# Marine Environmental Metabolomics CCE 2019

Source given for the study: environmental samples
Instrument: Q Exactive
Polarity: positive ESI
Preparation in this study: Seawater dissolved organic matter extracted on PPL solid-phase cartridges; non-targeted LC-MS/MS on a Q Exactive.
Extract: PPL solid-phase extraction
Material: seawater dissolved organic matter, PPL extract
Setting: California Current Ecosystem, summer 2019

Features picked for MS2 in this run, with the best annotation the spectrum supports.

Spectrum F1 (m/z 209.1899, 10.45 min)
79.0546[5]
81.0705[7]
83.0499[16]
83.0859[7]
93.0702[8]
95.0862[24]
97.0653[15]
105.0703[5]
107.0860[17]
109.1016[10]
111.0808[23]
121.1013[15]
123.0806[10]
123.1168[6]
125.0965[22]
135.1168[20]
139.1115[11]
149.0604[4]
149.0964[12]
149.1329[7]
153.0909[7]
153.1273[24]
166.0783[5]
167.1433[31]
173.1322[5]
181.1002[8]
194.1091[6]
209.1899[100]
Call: Ion formula C14H25O+; adduct and structure open.
Assigned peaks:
- 209.1899 precursor
- 167.1433 C11H19O+
- 153.1273 C10H17O+
- 149.1329 C11H17+
- 139.1115 C9H15O+
- 135.1168 C10H15+
- 125.0965 C8H13O+
- 123.1168 C9H15+
- 123.0806 C8H11O+
- 121.1013 C9H13+
- 111.0808 C7H11O+
- 109.1016 C8H13+
- 107.0860 C8H11+
- 105.0703 C8H9+
- 97.0653 C6H9O+
- 95.0862 C7H11+
- 93.0702 C7H9+
- 83.0859 C6H11+
- 83.0499 C5H7O+
- 81.0705 C6H9+
- 79.0546 C6H7+
Candidates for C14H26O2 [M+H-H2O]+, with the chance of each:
- 2,4,7,9-Tetramethyl-5-decyne-4,7-diol, CC(C)CC(C)(O)C#CC(C)(O)CC(C)C: 0.20
- not listed: 0.80

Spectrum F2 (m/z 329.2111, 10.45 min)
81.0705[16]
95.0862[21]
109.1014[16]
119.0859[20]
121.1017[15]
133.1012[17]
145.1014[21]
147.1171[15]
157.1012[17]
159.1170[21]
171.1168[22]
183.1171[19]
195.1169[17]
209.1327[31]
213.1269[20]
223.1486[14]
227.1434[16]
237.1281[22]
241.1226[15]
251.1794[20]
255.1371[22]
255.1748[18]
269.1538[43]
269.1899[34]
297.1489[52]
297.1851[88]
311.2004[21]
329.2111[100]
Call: Ion formula C21H29O3+; adduct and structure open.
Assigned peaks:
- 329.2111 precursor
- 297.1851 C20H25O2+
- 269.1538 C18H21O2+
- 255.1748 C18H23O+
- 251.1794 C19H23+
- 241.1226 C16H17O2+
- 227.1434 C16H19O+
- 223.1486 C17H19+
- 209.1327 C16H17+
- 195.1169 C15H15+
- 183.1171 C14H15+
- 171.1168 C13H15+
- 159.1170 C12H15+
- 157.1012 C12H13+
- 147.1171 C11H15+
- 145.1014 C11H13+
- 133.1012 C10H13+
- 121.1017 C9H13+
- 119.0859 C9H11+
- 109.1014 C8H13+
- 95.0862 C7H11+
- 81.0705 C6H9+

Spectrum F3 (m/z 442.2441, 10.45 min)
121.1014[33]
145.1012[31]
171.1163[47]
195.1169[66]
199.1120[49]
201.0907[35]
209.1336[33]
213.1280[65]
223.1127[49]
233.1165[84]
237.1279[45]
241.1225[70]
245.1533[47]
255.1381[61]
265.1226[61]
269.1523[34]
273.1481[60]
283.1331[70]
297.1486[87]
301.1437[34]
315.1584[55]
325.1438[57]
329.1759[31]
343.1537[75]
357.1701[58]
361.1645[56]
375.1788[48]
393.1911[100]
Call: Likely formula C22H32O8 ([M+NH4]+, ion C22H36NO8+).
Assigned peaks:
- 393.1911 C21H29O7+
- 361.1645 C20H25O6+
- 357.1701 C21H25O5+
- 329.1759 C20H25O4+
- 325.1438 C20H21O4+
- 297.1486 C19H21O3+
- 241.1225 C16H17O2+
- 237.1279 C17H17O+
- 223.1127 C16H15O+
- 213.1280 C15H17O+
- 209.1336 C16H17+
- 199.1120 C14H15O+
- 195.1169 C15H15+
- 145.1012 C11H13+
- 121.1014 C9H13+
